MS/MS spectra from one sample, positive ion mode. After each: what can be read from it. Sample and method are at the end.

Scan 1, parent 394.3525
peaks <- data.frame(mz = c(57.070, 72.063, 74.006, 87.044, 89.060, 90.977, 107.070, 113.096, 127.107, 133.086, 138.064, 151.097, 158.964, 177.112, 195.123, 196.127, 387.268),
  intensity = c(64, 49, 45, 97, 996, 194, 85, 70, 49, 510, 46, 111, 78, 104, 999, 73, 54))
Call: C21H48NO5+; most likely C21H44O5 as [M+NH4]+. No structure assigned. Likely class: Organooxygen compounds. Confidence 0.96. Elutes at 6.7 min.
Ranked candidates for C21H44O5 [M+NH4]+: 0.13 2-[2-[2-(2-tridecoxyethoxy)ethoxy]ethoxy]ethanol, CCCCCCCCCCCCCOCCOCCOCCOCCO | 0.06 2-[2-[2-(2-tridecan-7-yloxyethoxy)ethoxy]ethoxy]ethanol, CCCCCCC(CCCCCC)OCCOCCOCCOCCO | 0.04 CCCCCCCCCCCC(C)OCCOCCOCCOCCO (in silico) | 0.77 other
Peaks: 57.070 = C4H9+ | 87.044 = C4H7O2+ | 107.070 = C4H11O3+ | 113.096 = C7H13O+ | 151.097 = C6H15O4+ | 195.123 = C8H19O5+

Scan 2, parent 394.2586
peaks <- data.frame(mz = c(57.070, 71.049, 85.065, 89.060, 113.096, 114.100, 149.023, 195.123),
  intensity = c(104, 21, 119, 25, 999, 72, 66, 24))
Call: Best ion formula, uncertain: C22H36NO5+. Confidence 0.73. Elutes at 6.2 min.
Peaks: 57.070 = C4H9+ | 85.065 = C5H9O+ | 113.096 = C7H13O+ | 149.023 = C8H5O3+

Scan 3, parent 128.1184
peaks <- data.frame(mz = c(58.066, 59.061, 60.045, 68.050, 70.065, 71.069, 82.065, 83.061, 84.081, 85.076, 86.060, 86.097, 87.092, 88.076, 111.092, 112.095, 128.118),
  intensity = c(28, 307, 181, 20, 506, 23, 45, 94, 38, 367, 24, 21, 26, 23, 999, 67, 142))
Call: Composition C6H14N3+; not identified further. Confidence 1.00. Elutes at 7.2 min.
Ranked candidates for C6H13N3 [M+H]+: 0.10 2-(2-methyl-4,5-dihydroimidazol-1-yl)ethanamine, CC1=NCCN1CCN | 0.90 other
Peaks: 59.061 = C2H7N2+ (loss of C4H7N) | 70.065 = C4H8N+ (loss of C2H6N2) | 82.065 = C5H8N+ (loss of CH6N2) | 83.061 = C4H7N2+ (loss of C2H7N) | 85.076 = C4H9N2+ (loss of C2H5N) | 111.092 = C6H11N2+ (loss of NH3) | 128.118 = precursor

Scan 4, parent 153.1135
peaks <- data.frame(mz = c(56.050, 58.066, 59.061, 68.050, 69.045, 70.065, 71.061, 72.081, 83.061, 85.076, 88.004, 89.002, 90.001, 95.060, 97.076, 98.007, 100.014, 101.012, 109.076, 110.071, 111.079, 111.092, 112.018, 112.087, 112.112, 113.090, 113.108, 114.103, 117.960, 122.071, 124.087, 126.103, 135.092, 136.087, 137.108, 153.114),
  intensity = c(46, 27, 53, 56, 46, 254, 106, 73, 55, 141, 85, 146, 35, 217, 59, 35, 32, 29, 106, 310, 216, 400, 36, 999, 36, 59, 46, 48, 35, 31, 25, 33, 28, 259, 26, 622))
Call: Composition C7H13N4+; not identified further. Confidence 1.00. Elutes at 7.2 min.
Peaks: 56.050 = C3H6N+ (loss of C4H7N3) | 59.061 = C2H7N2+ (loss of C5H6N2) | 68.050 = C4H6N+ (loss of C3H7N3) | 69.045 = C3H5N2+ (loss of C4H8N2) | 70.065 = C4H8N+ (loss of C3H5N3) | 71.061 = C3H7N2+ (loss of C4H6N2) | 72.081 = C4H10N+ (loss of C3H3N3) | 83.061 = C4H7N2+ (loss of C3H6N2) | 85.076 = C4H9N2+ (loss of C3H4N2) | 95.060 = C5H7N2+ (loss of C2H6N2) | 97.076 = C5H9N2+ (loss of C2H4N2) | 109.076 = C6H9N2+ (loss of CH4N2) | 110.071 = C5H8N3+ (loss of C2H5N) | 111.092 = C6H11N2+ (loss of CH2N2) | 112.087 = C5H10N3+ (loss of C2H3N) | 113.108 = C6H13N2+ (loss of CN2) | 114.103 = C5H12N3+ (loss of C2HN) | 136.087 = C7H10N3+ (loss of NH3) | 153.114 = precursor

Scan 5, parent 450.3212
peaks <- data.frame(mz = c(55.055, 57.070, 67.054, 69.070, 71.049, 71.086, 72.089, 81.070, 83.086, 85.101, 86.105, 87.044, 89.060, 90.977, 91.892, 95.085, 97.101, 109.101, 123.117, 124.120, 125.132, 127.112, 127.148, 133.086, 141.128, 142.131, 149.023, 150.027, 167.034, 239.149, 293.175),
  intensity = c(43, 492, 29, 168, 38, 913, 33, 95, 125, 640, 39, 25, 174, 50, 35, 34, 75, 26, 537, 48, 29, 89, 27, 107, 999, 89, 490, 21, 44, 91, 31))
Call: Composition C26H44NO5+; not identified further. Confidence 0.98. Elutes at 6.8 min.
Peaks: 55.055 = C4H7+ | 57.070 = C4H9+ | 69.070 = C5H9+ | 71.086 = C5H11+ | 81.070 = C6H9+ | 83.086 = C6H11+ | 85.101 = C6H13+ | 97.101 = C7H13+ | 123.117 = C9H15+ | 127.112 = C8H15O+ | 141.128 = C9H17O+ | 149.023 = C8H5O3+ | 167.034 = C8H7O4+

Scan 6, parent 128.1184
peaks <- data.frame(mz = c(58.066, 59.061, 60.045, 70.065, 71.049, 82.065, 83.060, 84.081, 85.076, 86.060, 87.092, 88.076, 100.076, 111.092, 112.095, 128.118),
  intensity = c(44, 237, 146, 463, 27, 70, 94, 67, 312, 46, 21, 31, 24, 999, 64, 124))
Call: Composition C6H14N3+; not identified further. Confidence 1.00. Elutes at 7.0 min.
Ranked candidates for C6H13N3 [M+H]+: 0.10 2-(2-methyl-4,5-dihydroimidazol-1-yl)ethanamine, CC1=NCCN1CCN | 0.90 other
Peaks: 58.066 = C3H8N+ (loss of C3H6N2) | 59.061 = C2H7N2+ (loss of C4H7N) | 70.065 = C4H8N+ (loss of C2H6N2) | 82.065 = C5H8N+ (loss of CH6N2) | 83.060 = C4H7N2+ (loss of C2H7N) | 84.081 = C5H10N+ (loss of CH4N2) | 85.076 = C4H9N2+ (loss of C2H5N) | 111.092 = C6H11N2+ (loss of NH3) | 128.118 = precursor

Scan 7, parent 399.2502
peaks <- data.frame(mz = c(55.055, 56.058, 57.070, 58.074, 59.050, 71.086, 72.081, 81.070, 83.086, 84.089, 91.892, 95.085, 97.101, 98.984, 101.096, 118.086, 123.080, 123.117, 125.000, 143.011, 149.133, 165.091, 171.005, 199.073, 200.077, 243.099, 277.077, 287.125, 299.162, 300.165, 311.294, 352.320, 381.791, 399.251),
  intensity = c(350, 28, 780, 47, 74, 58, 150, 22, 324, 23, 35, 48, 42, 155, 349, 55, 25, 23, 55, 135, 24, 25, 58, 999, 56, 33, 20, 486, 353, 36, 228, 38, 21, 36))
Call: [M+H]+ of C18H39O7P: Tri(butoxyethyl)phosphate, CCCCOCCOP(=O)(OCCOCCCC)OCCOCCCC. Likely class: Organic phosphoric acids and derivatives. Confidence 0.93. Elutes at 6.0 min.
Ranked candidates for C18H39O7P [M+H]+: 0.93 Tri(butoxyethyl)phosphate, CCCCOCCOP(=O)(OCCOCCCC)OCCOCCCC | 0.07 other
Peaks: 55.055 = C4H7+ | 57.070 = C4H9+ | 59.050 = C3H7O+ | 71.086 = C5H11+ | 83.086 = C6H11+ | 95.085 = C7H11+ | 97.101 = C7H13+ | 98.984 = H4O4P+ | 101.096 = C6H13O+ | 125.000 = C2H6O4P+ | 143.011 = C2H8O5P+ | 171.005 = C3H8O6P+ | 199.073 = C6H16O5P+ | 287.125 = C10H24O7P+ | 299.162 = C12H28O6P+ | 399.251 = precursor

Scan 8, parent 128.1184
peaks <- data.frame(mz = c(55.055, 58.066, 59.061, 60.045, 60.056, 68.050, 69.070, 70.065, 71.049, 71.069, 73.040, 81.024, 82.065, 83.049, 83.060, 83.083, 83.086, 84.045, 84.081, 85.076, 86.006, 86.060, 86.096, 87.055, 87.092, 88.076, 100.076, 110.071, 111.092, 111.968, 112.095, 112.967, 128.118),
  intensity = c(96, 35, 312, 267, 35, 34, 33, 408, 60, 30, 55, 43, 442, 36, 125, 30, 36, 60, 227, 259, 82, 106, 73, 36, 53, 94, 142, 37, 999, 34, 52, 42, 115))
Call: C6H14N3+; most likely C6H13N3 as [M+H]+. No structure assigned. Confidence 0.77. Elutes at 6.8 min.
Peaks: 55.055 = C4H7+ (loss of C2H7N3) | 59.061 = C2H7N2+ (loss of C4H7N) | 70.065 = C4H8N+ (loss of C2H6N2) | 82.065 = C5H8N+ (loss of CH6N2) | 83.060 = C4H7N2+ (loss of C2H7N) | 84.081 = C5H10N+ (loss of CH4N2) | 85.076 = C4H9N2+ (loss of C2H5N) | 86.096 = C5H12N+ (loss of CH2N2) | 87.092 = C4H11N2+ (loss of C2H3N) | 111.092 = C6H11N2+ (loss of NH3) | 128.118 = precursor

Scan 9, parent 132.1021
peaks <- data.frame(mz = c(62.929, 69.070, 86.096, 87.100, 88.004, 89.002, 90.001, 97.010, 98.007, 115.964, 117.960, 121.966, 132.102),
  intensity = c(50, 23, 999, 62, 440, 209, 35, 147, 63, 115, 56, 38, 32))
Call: C6H14NO2+; most likely C6H13NO2 as [M+H]+. No structure assigned. Likely class: Carboxylic acids and derivatives. Confidence 0.99. Elutes at 6.5 min.
Ranked candidates for C6H13NO2 [M+H]+: 0.13 Leucine, CC(C)CC(N)C(=O)O | 0.06 Isoleucine, CCC(C)C(N)C(=O)O | 0.04 Norleucine, CCCCC(N)C(=O)O | 0.77 other
Peaks: 86.096 = C5H12N+ (loss of CH2O2) | 132.102 = precursor

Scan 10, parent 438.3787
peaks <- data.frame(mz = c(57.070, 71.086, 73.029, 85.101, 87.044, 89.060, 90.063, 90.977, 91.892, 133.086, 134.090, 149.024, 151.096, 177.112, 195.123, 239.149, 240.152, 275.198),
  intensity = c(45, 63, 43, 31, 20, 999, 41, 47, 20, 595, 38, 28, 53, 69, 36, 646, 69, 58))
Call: C23H52NO6+; most likely C23H48O6 as [M+NH4]+. No structure assigned. Likely class: Organooxygen compounds. Confidence 0.90. Elutes at 6.3 min.
Ranked candidates for C23H48O6 [M+NH4]+: 0.13 2-[2-[2-[2-(2-tridecoxyethoxy)ethoxy]ethoxy]ethoxy]ethanol, CCCCCCCCCCCCCOCCOCCOCCOCCOCCO | 0.08 CCCCCCCCCCCC(C)OCCOCCOCCOCCOCCO (in silico) | 0.03 CCCCCCCC(CCCCC)OCCOCCOCCOCCOCCO | 0.76 other
Peaks: 57.070 = C4H9+ | 71.086 = C5H11+ | 73.029 = C3H5O2+ | 151.096 = C6H15O4+ | 239.149 = C10H23O6+

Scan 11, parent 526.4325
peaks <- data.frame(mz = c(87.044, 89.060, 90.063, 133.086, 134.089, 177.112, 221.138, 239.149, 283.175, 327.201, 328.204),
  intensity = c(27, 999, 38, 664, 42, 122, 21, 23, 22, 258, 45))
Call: C27H60NO8+; most likely C27H56O8 as [M+NH4]+. No structure assigned. Likely class: Organooxygen compounds. Confidence 0.99. Elutes at 6.2 min.
Ranked candidates for C27H56O8 [M+NH4]+: 0.19 CCCCCCCCCCCCCOCCOCCOCCOCCOCCOCCOCCO | 0.10 CCCCCCCCCCCC(C)OCCOCCOCCOCCOCCOCCOCCO (in silico) | 0.71 other
Peaks: 327.201 = C14H31O8+

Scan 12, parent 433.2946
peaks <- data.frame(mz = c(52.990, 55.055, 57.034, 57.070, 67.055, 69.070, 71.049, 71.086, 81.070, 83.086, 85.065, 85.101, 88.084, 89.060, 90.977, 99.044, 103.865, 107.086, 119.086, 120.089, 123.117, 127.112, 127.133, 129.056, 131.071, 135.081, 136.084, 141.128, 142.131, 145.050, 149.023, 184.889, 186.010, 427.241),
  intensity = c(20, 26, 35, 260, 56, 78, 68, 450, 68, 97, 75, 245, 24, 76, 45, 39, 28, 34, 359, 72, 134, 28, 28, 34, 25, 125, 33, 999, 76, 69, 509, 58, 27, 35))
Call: Composition C26H41O5+; not identified further. Confidence 0.94. Elutes at 7.0 min.
Peaks: 57.070 = C4H9+ | 67.055 = C5H7+ | 69.070 = C5H9+ | 71.049 = C4H7O+ | 71.086 = C5H11+ | 81.070 = C6H9+ | 83.086 = C6H11+ | 85.065 = C5H9O+ | 85.101 = C6H13+ | 119.086 = C9H11+ | 123.117 = C9H15+ | 135.081 = C9H11O+ | 141.128 = C9H17O+ | 145.050 = C6H9O4+ | 149.023 = C8H5O3+

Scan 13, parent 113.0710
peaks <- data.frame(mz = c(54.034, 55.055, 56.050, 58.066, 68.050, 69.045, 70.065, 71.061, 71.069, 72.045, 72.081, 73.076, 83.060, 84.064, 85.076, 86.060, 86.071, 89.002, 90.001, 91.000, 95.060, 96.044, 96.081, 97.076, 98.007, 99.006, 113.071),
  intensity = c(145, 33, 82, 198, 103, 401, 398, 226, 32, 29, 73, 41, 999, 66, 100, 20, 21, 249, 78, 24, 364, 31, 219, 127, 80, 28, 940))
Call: C5H9N2O+; most likely C5H8N2O as [M+H]+. No structure assigned. Confidence 0.76. Elutes at 7.1 min.
Peaks: 54.034 = C3H4N+ (loss of C2H5NO) | 56.050 = C3H6N+ (loss of C2H3NO) | 58.066 = C3H8N+ (loss of C2HNO) | 68.050 = C4H6N+ (loss of CH3NO) | 69.045 = C3H5N2+ (loss of C2H4O) | 70.065 = C4H8N+ (loss of HNCO) | 71.061 = C3H7N2+ (loss of C2H2O) | 83.060 = C4H7N2+ (loss of CH2O) | 85.076 = C4H9N2+ (loss of CO) | 95.060 = C5H7N2+ (loss of H2O) | 113.071 = precursor

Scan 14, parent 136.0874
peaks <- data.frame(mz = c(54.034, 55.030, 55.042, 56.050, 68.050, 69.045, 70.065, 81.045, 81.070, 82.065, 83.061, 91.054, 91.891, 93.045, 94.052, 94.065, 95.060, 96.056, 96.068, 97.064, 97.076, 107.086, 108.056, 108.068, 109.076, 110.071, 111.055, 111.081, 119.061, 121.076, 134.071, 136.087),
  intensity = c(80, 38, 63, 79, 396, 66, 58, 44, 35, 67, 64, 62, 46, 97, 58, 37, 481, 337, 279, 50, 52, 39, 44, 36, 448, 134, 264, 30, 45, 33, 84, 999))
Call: Composition C7H10N3+; not identified further. Confidence 0.94. Elutes at 7.0 min.
Peaks: 54.034 = C3H4N+ (loss of C4H6N2) | 55.030 = C2H3N2+ (loss of C5H7N) | 56.050 = C3H6N+ (loss of C4H4N2) | 68.050 = C4H6N+ (loss of C3H4N2) | 69.045 = C3H5N2+ (loss of C4H5N) | 70.065 = C4H8N+ (loss of C3H2N2) | 81.045 = C4H5N2+ (loss of C3H5N) | 81.070 = C6H9+ (loss of CHN3) | 82.065 = C5H8N+ (loss of C2H2N2) | 83.061 = C4H7N2+ (loss of C3H3N) | 93.045 = C5H5N2+ (loss of C2H5N) | 94.052 = C5H6N2+• | 94.065 = C6H8N+ (loss of CH2N2) | 95.060 = C5H7N2+ (loss of C2H3N) | 96.056 = C4H6N3+ (loss of C3H4) | 97.076 = C5H9N2+ (loss of C2HN) | 108.056 = C5H6N3+ (loss of C2H4) | 109.076 = C6H9N2+ (loss of HCN) | 110.071 = C5H8N3+ (loss of C2H2) | 119.061 = C7H7N2+ (loss of NH3) | 136.087 = precursor

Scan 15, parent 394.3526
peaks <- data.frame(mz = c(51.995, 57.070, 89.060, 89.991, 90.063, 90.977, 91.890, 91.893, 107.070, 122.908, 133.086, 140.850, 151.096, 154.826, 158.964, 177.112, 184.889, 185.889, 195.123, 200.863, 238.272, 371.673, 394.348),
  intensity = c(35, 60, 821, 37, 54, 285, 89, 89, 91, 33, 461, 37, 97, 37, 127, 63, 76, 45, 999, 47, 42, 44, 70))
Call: C21H48NO5+; most likely C21H44O5 as [M+NH4]+. No structure assigned. Likely class: Organooxygen compounds. Confidence 0.95. Elutes at 7.1 min.
Ranked candidates for C21H44O5 [M+NH4]+: 0.13 2-[2-[2-(2-tridecoxyethoxy)ethoxy]ethoxy]ethanol, CCCCCCCCCCCCCOCCOCCOCCOCCO | 0.06 2-[2-[2-(2-tridecan-7-yloxyethoxy)ethoxy]ethoxy]ethanol, CCCCCCC(CCCCCC)OCCOCCOCCOCCO | 0.04 CCCCCCCCCCCC(C)OCCOCCOCCOCCO (in silico) | 0.77 other
Peaks: 57.070 = C4H9+ | 107.070 = C4H11O3+ | 151.096 = C6H15O4+ | 195.123 = C8H19O5+

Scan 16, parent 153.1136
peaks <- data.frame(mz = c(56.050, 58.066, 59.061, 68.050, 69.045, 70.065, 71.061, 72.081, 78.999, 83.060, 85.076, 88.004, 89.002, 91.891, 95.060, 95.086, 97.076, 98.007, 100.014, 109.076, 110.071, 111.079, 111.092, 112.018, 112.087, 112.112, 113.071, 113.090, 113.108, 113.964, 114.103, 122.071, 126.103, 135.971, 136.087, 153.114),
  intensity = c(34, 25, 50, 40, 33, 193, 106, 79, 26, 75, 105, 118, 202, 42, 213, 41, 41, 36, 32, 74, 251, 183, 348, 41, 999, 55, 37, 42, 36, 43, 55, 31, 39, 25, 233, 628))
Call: Composition C7H13N4+; not identified further. Confidence 1.00. Elutes at 7.0 min.
Peaks: 59.061 = C2H7N2+ (loss of C5H6N2) | 70.065 = C4H8N+ (loss of C3H5N3) | 71.061 = C3H7N2+ (loss of C4H6N2) | 72.081 = C4H10N+ (loss of C3H3N3) | 83.060 = C4H7N2+ (loss of C3H6N2) | 85.076 = C4H9N2+ (loss of C3H4N2) | 95.060 = C5H7N2+ (loss of C2H6N2) | 97.076 = C5H9N2+ (loss of C2H4N2) | 109.076 = C6H9N2+ (loss of CH4N2) | 110.071 = C5H8N3+ (loss of C2H5N) | 111.092 = C6H11N2+ (loss of CH2N2) | 112.087 = C5H10N3+ (loss of C2H3N) | 114.103 = C5H12N3+ (loss of C2HN) | 136.087 = C7H10N3+ (loss of NH3) | 153.114 = precursor

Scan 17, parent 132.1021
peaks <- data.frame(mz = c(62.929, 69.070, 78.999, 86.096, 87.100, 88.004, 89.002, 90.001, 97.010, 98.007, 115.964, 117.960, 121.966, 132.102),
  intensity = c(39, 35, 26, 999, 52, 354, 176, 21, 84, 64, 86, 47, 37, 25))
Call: C6H14NO2+; most likely C6H13NO2 as [M+H]+. No structure assigned. Likely class: Carboxylic acids and derivatives. Confidence 0.99. Elutes at 6.3 min.
Ranked candidates for C6H13NO2 [M+H]+: 0.13 Leucine, CC(C)CC(N)C(=O)O | 0.06 Isoleucine, CCC(C)C(N)C(=O)O | 0.04 Norleucine, CCCCC(N)C(=O)O | 0.77 other
Peaks: 86.096 = C5H12N+ (loss of CH2O2) | 132.102 = precursor

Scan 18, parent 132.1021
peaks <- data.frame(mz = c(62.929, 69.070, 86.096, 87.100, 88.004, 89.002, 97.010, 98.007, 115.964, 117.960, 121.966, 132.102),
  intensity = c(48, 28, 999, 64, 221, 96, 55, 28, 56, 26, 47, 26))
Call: C6H14NO2+; most likely C6H13NO2 as [M+H]+. No structure assigned. Likely class: Carboxylic acids and derivatives. Confidence 0.99. Elutes at 6.1 min.
Ranked candidates for C6H13NO2 [M+H]+: 0.13 Leucine, CC(C)CC(N)C(=O)O | 0.06 Isoleucine, CCC(C)C(N)C(=O)O | 0.04 Norleucine, CCCCC(N)C(=O)O | 0.77 other
Peaks: 86.096 = C5H12N+ (loss of CH2O2) | 132.102 = precursor

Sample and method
Source: Homo sapiens
Mass spectrometer: Q Exactive
Preparation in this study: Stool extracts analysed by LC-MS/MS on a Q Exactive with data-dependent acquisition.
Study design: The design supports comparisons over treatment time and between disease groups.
Sample metadata: material: feces; clinical group: inflammatory bowel disease; time: week 6
Study: Untargeted Metabolomics Samples UCSD
Tags: untargeted metabolomics, LCMS
